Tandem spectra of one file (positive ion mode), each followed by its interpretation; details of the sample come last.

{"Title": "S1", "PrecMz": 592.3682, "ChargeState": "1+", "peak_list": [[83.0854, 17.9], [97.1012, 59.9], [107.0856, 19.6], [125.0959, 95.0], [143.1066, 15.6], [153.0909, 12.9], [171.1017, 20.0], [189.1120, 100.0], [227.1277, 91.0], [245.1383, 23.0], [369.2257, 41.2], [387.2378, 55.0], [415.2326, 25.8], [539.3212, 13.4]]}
Likely formula C29H50O11 ([M+NH4]+, ion C29H54NO11+). (p = 0.99). It comes off at 5.5 min.
Peaks: 83.0854 = C6H11+ | 97.1012 = C7H13+ | 107.0856 = C8H11+ | 125.0959 = C8H13O+ | 143.1066 = C8H15O2+ | 153.0909 = C9H13O2+ | 171.1017 = C9H15O3+ | 189.1120 = C9H17O4+ | 227.1277 = C12H19O4+ | 245.1383 = C12H21O5+ | 369.2257 = C20H33O6+ | 387.2378 = C20H35O7+ | 415.2326 = C21H35O8+ (C8H19NO3 lost) | 539.3212 = C29H47O9+ (2 H2O + NH3 lost)

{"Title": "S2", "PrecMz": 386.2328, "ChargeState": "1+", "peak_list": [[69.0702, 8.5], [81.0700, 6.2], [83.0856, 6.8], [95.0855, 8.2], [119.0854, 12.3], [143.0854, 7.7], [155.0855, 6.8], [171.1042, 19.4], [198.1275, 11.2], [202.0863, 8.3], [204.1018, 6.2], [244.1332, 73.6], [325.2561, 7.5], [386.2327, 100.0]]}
The ion is C23H32NO4+. (p = 0.99). It comes off at 5.7 min.
Peaks: 69.0702 = C5H9+ | 81.0700 = C6H9+ | 83.0856 = C6H11+ | 95.0855 = C7H11+ | 119.0854 = C9H11+ | 143.0854 = C11H11+ | 155.0855 = C12H11+ | 171.1042 = C12H13N+• | 198.1275 = C14H16N+ (C9H16O4 lost) | 202.0863 = C12H12NO2+ (C11H20O2 lost) | 204.1018 = C12H14NO2+ (C11H18O2 lost) | 244.1332 = C15H18NO2+ (C8H14O2 lost) | 386.2327 = C23H32NO4+ precursor

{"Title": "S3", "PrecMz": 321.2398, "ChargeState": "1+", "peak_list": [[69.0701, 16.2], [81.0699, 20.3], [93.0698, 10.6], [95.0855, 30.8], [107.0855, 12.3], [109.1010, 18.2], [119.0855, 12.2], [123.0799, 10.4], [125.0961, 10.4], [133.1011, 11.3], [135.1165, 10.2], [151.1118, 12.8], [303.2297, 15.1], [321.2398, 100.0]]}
The ion is C18H34NaO3+. Another ion of the same compound would help confirm this. (p = 0.90). It comes off at 6.5 min.
Peaks: 69.0701 = C5H9+ | 81.0699 = C6H9+ | 93.0698 = C7H9+ | 95.0855 = C7H11+ | 107.0855 = C8H11+ | 109.1010 = C8H13+ | 119.0855 = C9H11+ | 123.0799 = C8H11O+ (C10H23NaO2 lost) | 125.0961 = C8H13O+ (C10H21NaO2 lost) | 133.1011 = C10H13+ (C8H21NaO3 lost) | 135.1165 = C10H15+ (C8H19NaO3 lost) | 151.1118 = C10H15O+ (C8H19NaO2 lost) | 303.2297 = C18H32NaO2+ (H2O lost) | 321.2398 = C18H34NaO3+ precursor

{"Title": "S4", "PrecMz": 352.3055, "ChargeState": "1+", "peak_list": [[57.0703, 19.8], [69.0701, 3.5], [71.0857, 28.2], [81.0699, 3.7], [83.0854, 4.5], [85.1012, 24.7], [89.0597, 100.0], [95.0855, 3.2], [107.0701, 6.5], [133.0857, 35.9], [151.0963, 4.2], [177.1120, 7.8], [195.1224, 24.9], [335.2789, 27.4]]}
Likely formula C18H38O5 ([M+NH4]+, ion C18H42NO5+). Class: Organooxygen compounds. (p = 0.99). It comes off at 6.4 min.
Possible structures for C18H38O5 [M+NH4]+ (probability): 2-[2-[2-(2-decoxyethoxy)ethoxy]ethoxy]ethanol, CCCCCCCCCCOCCOCCOCCOCCO 0.44 | 2-[2-[2-[2-(8-methylnonoxy)ethoxy]ethoxy]ethoxy]ethanol, CC(C)CCCCCCCOCCOCCOCCOCCO 0.04 | not listed 0.52
Peaks: 57.0703 = C4H9+ | 71.0857 = C5H11+ | 83.0854 = C6H11+ | 85.1012 = C6H13+ | 107.0701 = C4H11O3+ | 151.0963 = C6H15O4+ | 195.1224 = C8H19O5+ (C10H23N lost) | 335.2789 = C18H39O5+ (NH3 lost)

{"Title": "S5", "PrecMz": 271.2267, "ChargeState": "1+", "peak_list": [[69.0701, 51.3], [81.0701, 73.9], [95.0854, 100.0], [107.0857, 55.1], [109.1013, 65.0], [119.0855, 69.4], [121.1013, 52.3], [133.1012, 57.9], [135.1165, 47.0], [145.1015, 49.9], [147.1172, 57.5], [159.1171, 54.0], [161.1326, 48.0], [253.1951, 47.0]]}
The ion is C16H31O3+. (p = 0.97). It comes off at 6.3 min.
Peaks: 69.0701 = C5H9+ | 81.0701 = C6H9+ (C10H22O3 lost) | 95.0854 = C7H11+ (C9H20O3 lost) | 107.0857 = C8H11+ (C8H20O3 lost) | 109.1013 = C8H13+ (C8H18O3 lost) | 119.0855 = C9H11+ (C7H20O3 lost) | 121.1013 = C9H13+ (C7H18O3 lost) | 133.1012 = C10H13+ (C6H18O3 lost) | 135.1165 = C10H15+ (C6H16O3 lost) | 145.1015 = C11H13+ (C5H18O3 lost) | 147.1172 = C11H15+ (C5H16O3 lost)

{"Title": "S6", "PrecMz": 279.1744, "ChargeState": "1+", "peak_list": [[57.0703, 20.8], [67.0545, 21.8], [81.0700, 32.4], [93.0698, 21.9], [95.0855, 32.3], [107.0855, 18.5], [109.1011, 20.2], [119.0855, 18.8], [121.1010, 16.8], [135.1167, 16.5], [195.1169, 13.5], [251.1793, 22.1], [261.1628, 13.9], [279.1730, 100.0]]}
The ion is C20H23O+. (p = 1.00). It comes off at 6.0 min.
Peaks: 57.0703 = C4H9+ | 67.0545 = C5H7+ | 81.0700 = C6H9+ (C14H14O lost) | 93.0698 = C7H9+ (C13H14O lost) | 95.0855 = C7H11+ (C13H12O lost) | 107.0855 = C8H11+ (C12H12O lost) | 109.1011 = C8H13+ (C12H10O lost) | 119.0855 = C9H11+ (C11H12O lost) | 121.1010 = C9H13+ (C11H10O lost) | 135.1167 = C10H15+ (C10H8O lost) | 195.1169 = C15H15+ (C5H8O lost) | 251.1793 = C19H23+ (CO lost) | 261.1628 = C20H21+ (H2O lost) | 279.1730 = C20H23O+ precursor

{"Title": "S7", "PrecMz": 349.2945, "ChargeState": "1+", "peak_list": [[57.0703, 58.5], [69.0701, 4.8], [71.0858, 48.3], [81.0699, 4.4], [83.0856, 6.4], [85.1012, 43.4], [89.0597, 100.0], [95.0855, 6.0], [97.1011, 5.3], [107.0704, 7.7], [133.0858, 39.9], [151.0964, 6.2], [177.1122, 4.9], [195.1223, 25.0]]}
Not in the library, but it fragments like 3,6,9,12-Tetraoxatetracosan-1-ol (CCCCCCCCCCCCOCCOCCOCCOCCO) offset by -14.0157 = -CH2. Ion C19H41O5+, neutral C19H40O5. Most simply one CH2 fewer (demethylated form or lower homolog), position undetermined. The formula is firmer than the structure. It comes off at 6.5 min.
Peaks: 57.0703 = C4H9+ | 69.0701 = C5H9+ | 71.0858 = C5H11+ | 83.0856 = C6H11+ | 85.1012 = C6H13+ | 97.1011 = C7H13+ | 107.0704 = C4H11O3+ | 151.0964 = C6H15O4+ (C13H26O lost) | 195.1223 = C8H19O5+ (C11H22 lost)

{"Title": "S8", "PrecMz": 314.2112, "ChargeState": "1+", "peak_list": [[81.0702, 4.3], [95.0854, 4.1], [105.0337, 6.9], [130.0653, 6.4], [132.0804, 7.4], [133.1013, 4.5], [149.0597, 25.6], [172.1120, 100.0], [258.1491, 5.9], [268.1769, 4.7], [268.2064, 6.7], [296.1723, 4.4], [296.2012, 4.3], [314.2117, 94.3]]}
The ion is C20H28NO2+. (p = 0.99). It comes off at 5.8 min.
Peaks: 81.0702 = C6H9+ | 95.0854 = C7H11+ | 105.0337 = C7H5O+ | 130.0653 = C9H8N+ (C11H20O2 lost) | 132.0804 = C9H10N+ (C11H18O2 lost) | 133.1013 = C10H13+ (C10H15NO2 lost) | 149.0597 = C9H9O2+ (C11H19N lost) | 172.1120 = C12H14N+ (C8H14O2 lost) | 258.1491 = C16H20NO2+ (C4H8 lost) | 268.2064 = C19H26N+ (CH2O2 lost) | 296.2012 = C20H26NO+ (H2O lost) | 314.2117 = C20H28NO2+ precursor

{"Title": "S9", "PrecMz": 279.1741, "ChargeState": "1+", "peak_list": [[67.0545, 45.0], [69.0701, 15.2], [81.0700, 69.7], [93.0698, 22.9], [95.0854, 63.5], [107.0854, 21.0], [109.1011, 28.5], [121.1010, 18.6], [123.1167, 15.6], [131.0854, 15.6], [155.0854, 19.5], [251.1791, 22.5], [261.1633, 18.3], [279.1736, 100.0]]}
The ion is C20H23O+. (p = 1.00). It comes off at 5.5 min.
Peaks: 67.0545 = C5H7+ | 69.0701 = C5H9+ | 81.0700 = C6H9+ (C14H14O lost) | 93.0698 = C7H9+ (C13H14O lost) | 95.0854 = C7H11+ (C13H12O lost) | 107.0854 = C8H11+ (C12H12O lost) | 109.1011 = C8H13+ (C12H10O lost) | 121.1010 = C9H13+ (C11H10O lost) | 123.1167 = C9H15+ (C11H8O lost) | 131.0854 = C10H11+ (C10H12O lost) | 155.0854 = C12H11+ (C8H12O lost) | 251.1791 = C19H23+ (CO lost) | 261.1633 = C20H21+ (H2O lost) | 279.1736 = C20H23O+ precursor

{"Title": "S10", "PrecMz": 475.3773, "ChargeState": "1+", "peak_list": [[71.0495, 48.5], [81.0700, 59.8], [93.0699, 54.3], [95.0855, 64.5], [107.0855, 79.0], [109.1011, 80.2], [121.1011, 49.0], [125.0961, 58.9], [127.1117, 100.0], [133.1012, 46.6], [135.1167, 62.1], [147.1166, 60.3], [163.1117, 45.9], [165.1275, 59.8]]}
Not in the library, but it fragments like Panaxadiol (CC1(C)CCCC(C)(C2CCC3(C)C2C(O)CC2C4(C)CCC(O)C(C)(C)C4CCC23C)O1) offset by +13.9793 = +O -H2. Likely C30H50O4, observed as [M+H]+. The link is tentative. It comes off at 6.0 min.
Peaks: 71.0495 = C4H7O+ | 81.0700 = C6H9+ | 93.0699 = C7H9+ | 95.0855 = C7H11+ | 107.0855 = C8H11+ | 109.1011 = C8H13+ | 121.1011 = C9H13+ | 127.1117 = C8H15O+ | 133.1012 = C10H13+ | 135.1167 = C10H15+ | 147.1166 = C11H15+ | 163.1117 = C11H15O+

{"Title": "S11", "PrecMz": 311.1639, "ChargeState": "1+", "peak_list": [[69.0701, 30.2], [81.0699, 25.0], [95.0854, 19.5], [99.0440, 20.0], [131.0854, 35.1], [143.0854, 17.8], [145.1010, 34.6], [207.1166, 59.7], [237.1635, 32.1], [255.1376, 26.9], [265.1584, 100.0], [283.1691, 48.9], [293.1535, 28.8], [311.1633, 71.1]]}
The ion is C20H23O3+. (p = 1.00). It comes off at 5.4 min.
Peaks: 69.0701 = C5H9+ | 81.0699 = C6H9+ | 95.0854 = C7H11+ | 99.0440 = C5H7O2+ | 131.0854 = C10H11+ (C10H12O3 lost) | 143.0854 = C11H11+ (C9H12O3 lost) | 145.1010 = C11H13+ (C9H10O3 lost) | 207.1166 = C16H15+ (C4H8O3 lost) | 237.1635 = C18H21+ (C2H2O3 lost) | 255.1376 = C17H19O2+ (C3H4O lost) | 265.1584 = C19H21O+ (CH2O2 lost) | 283.1691 = C19H23O2+ (CO lost) | 293.1535 = C20H21O2+ (H2O lost) | 311.1633 = C20H23O3+ precursor

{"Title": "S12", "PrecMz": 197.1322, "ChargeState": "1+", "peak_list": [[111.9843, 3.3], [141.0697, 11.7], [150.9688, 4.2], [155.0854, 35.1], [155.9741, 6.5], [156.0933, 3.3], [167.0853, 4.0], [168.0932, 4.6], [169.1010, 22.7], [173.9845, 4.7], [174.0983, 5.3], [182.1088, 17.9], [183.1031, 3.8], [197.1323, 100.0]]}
The ion is C15H17+. (p = 1.00). It comes off at 6.1 min.
Possible structures (probability): Lactarofulvene, C=C(C)C1=CC2=C(C=CC2=C)C(C)=CC1 as [M+H]+ 0.07 | C=C(C)C1C=C2C(CO)=CC=C2C(C)=CC1 as [M+H-H2O]+ 0.04 | 2-(3,8-dimethylazulen-5-yl)propan-2-ol, Cc1ccc(C(C)(C)O)cc2c(C)ccc1-2 as [M+H-H2O]+ (in silico) 0.04 | not listed 0.85
Peaks: 141.0697 = C11H9+ (C4H8 lost) | 155.0854 = C12H11+ (C3H6 lost) | 167.0853 = C13H11+ (C2H6 lost) | 168.0932 = C13H12+• | 169.1010 = C13H13+ (C2H4 lost) | 182.1088 = C14H14+• | 197.1323 = C15H17+ precursor

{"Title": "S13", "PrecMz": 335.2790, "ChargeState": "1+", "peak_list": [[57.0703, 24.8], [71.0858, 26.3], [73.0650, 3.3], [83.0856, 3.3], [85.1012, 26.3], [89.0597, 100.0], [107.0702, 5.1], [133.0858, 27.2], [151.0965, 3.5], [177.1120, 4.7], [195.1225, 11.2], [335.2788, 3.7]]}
The ion is C18H39O5+. Class: Organooxygen compounds. (p = 1.00). It comes off at 6.3 min.
Peaks: 57.0703 = C4H9+ | 71.0858 = C5H11+ | 85.1012 = C6H13+ | 107.0702 = C4H11O3+ | 195.1225 = C8H19O5+ (C10H20 lost) | 335.2788 = C18H39O5+ precursor

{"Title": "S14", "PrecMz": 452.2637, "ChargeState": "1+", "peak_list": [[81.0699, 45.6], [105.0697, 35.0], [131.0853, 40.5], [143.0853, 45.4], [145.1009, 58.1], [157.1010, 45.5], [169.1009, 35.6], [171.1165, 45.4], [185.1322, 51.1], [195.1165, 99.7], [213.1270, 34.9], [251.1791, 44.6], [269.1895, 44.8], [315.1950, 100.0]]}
Likely formula C24H34O7 ([M+NH4]+, ion C24H38NO7+). (p = 1.00). It comes off at 5.6 min.
Peaks: 81.0699 = C6H9+ | 105.0697 = C8H9+ | 131.0853 = C10H11+ | 143.0853 = C11H11+ | 145.1009 = C11H13+ | 157.1010 = C12H13+ | 169.1009 = C13H13+ | 171.1165 = C13H15+ | 185.1322 = C14H17+ | 195.1165 = C15H15+ | 213.1270 = C15H17O+ | 269.1895 = C19H25O+ (C5H13NO6 lost) | 315.1950 = C20H27O3+ (C4H11NO4 lost)

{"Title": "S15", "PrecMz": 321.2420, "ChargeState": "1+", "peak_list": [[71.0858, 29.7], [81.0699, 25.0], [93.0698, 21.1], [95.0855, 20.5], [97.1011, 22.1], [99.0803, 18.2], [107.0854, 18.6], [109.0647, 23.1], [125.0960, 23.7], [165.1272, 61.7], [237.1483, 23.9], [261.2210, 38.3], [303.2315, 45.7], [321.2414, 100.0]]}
Level 3: related to the [M+H-2H2O]+ ion of 8-hydroxy-8-(3-octyloxiran-2-yl)octanoic acid, CCCCCCCCC1OC1C(O)CCCCCCC(=O)O, with +C2H2O (+42.0106 Da). That gives C20H33O3+. The formula is firmer than the structure. It comes off at 5.6 min.
Peaks: 71.0858 = C5H11+ | 81.0699 = C6H9+ | 93.0698 = C7H9+ | 95.0855 = C7H11+ | 97.1011 = C7H13+ | 99.0803 = C6H11O+ | 107.0854 = C8H11+ | 109.0647 = C7H9O+ | 125.0960 = C8H13O+ (C12H20O2 lost) | 165.1272 = C11H17O+ (C9H16O2 lost) | 237.1483 = C14H21O3+ (C6H12 lost) | 261.2210 = C18H29O+ (C2H4O2 lost) | 303.2315 = C20H31O2+ (H2O lost) | 321.2414 = C20H33O3+ precursor

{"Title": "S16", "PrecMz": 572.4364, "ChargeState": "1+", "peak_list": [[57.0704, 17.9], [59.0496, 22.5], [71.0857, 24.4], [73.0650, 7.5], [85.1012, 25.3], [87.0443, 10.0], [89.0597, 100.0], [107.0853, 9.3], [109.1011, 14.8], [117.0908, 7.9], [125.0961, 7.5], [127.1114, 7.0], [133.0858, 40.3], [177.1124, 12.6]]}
Likely formula C28H58O10 ([M+NH4]+, ion C28H62NO10+). Class: Organooxygen compounds. (p = 0.94). It comes off at 6.3 min.
Possible structures for C28H58O10 [M+NH4]+ (probability): CCCCCCCCCCOCCOCCOCCOCCOCCOCCOCCOCCOCCO 0.53 | CC(C)CCCCCCCOCCOCCOCCOCCOCCOCCOCCOCCOCCO 0.04 | not listed 0.43
Peaks: 57.0704 = C4H9+ | 59.0496 = C3H7O+ | 71.0857 = C5H11+ | 73.0650 = C4H9O+ | 85.1012 = C6H13+ | 87.0443 = C4H7O2+ | 89.0597 = C4H9O2+ | 107.0853 = C8H11+ | 109.1011 = C8H13+ | 117.0908 = C6H13O2+ | 125.0961 = C8H13O+ | 127.1114 = C8H15O+ | 133.0858 = C6H13O3+ | 177.1124 = C8H17O4+

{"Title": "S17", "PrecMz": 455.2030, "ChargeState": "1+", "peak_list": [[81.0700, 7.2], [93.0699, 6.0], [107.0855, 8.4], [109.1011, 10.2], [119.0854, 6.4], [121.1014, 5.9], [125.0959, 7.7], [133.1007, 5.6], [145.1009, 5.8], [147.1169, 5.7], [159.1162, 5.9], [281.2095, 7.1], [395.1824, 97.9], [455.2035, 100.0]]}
Likely formula C24H32O7 ([M+Na]+, ion C24H32NaO7+). Another ion of the same compound would help confirm this. (p = 0.93). It comes off at 5.6 min.
Peaks: 81.0700 = C6H9+ | 93.0699 = C7H9+ | 107.0855 = C8H11+ | 109.1011 = C8H13+ | 119.0854 = C9H11+ | 121.1014 = C9H13+ | 125.0959 = C8H13O+ | 133.1007 = C10H13+ | 145.1009 = C11H13+ | 147.1169 = C11H15+ | 159.1162 = C12H15+ | 395.1824 = C22H28NaO5+ (C2H4O2 lost) | 455.2035 = C24H32NaO7+ precursor

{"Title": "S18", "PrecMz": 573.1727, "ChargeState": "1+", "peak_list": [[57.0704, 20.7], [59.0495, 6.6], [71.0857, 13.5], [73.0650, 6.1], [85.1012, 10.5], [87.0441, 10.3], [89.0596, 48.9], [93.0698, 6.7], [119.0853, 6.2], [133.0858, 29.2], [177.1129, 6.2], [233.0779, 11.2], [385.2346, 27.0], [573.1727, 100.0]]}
Likely formula C30H30O10 ([M+Na]+, ion C30H30NaO10+). Another ion of the same compound would help confirm this. (p = 0.91). It comes off at 6.5 min.
Peaks: 57.0704 = C4H9+ | 59.0495 = C3H7O+ | 71.0857 = C5H11+ | 73.0650 = C4H9O+ | 85.1012 = C6H13+ | 87.0441 = C4H7O2+ | 89.0596 = C4H9O2+ | 93.0698 = C7H9+ | 119.0853 = C9H11+ | 133.0858 = C6H13O3+ | 177.1129 = C8H17O4+ | 233.0779 = C11H14NaO4+ | 573.1727 = C30H30NaO10+ precursor

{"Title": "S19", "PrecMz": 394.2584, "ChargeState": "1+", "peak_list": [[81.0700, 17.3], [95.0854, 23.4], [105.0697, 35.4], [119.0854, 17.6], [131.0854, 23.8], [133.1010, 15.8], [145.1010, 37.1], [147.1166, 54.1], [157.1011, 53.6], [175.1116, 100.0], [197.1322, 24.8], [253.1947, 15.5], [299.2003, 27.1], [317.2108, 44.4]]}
The ion is C22H36NO5+. (p = 1.00). It comes off at 6.1 min.
Peaks: 81.0700 = C6H9+ | 95.0854 = C7H11+ | 105.0697 = C8H9+ | 119.0854 = C9H11+ | 131.0854 = C10H11+ | 133.1010 = C10H13+ | 145.1010 = C11H13+ | 147.1166 = C11H15+ | 157.1011 = C12H13+ | 175.1116 = C12H15O+ | 197.1322 = C15H17+ (C7H19NO5 lost) | 253.1947 = C19H25+ (C3H11NO5 lost) | 299.2003 = C20H27O2+ (C2H9NO3 lost) | 317.2108 = C20H29O3+ (C2H7NO2 lost)

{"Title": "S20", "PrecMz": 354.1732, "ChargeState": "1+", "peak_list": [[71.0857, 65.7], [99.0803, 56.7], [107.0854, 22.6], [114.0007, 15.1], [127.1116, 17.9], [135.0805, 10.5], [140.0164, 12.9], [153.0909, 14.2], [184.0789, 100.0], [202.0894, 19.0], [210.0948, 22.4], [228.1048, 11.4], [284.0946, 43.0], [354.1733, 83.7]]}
Level 4: C18H27NO4S | [M+H]+. It comes off at 5.5 min.
Peaks: 71.0857 = C5H11+ | 99.0803 = C6H11O+ | 107.0854 = C8H11+ | 114.0007 = C4H4NOS+ | 127.1116 = C8H15O+ | 135.0805 = C9H11O+ | 140.0164 = C6H6NOS+ | 153.0909 = C9H13O2+ | 184.0789 = C9H14NOS+ (C9H14O3 lost) | 202.0894 = C9H16NO2S+ (C9H12O2 lost) | 210.0948 = C11H16NOS+ (C7H12O3 lost) | 228.1048 = C11H18NO2S+ (C7H10O2 lost) | 284.0946 = C13H18NO4S+ (C5H10 lost) | 354.1733 = C18H28NO4S+ precursor

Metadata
Source given for the study: environmental samples
Acquired on: Q Exactive
Preparation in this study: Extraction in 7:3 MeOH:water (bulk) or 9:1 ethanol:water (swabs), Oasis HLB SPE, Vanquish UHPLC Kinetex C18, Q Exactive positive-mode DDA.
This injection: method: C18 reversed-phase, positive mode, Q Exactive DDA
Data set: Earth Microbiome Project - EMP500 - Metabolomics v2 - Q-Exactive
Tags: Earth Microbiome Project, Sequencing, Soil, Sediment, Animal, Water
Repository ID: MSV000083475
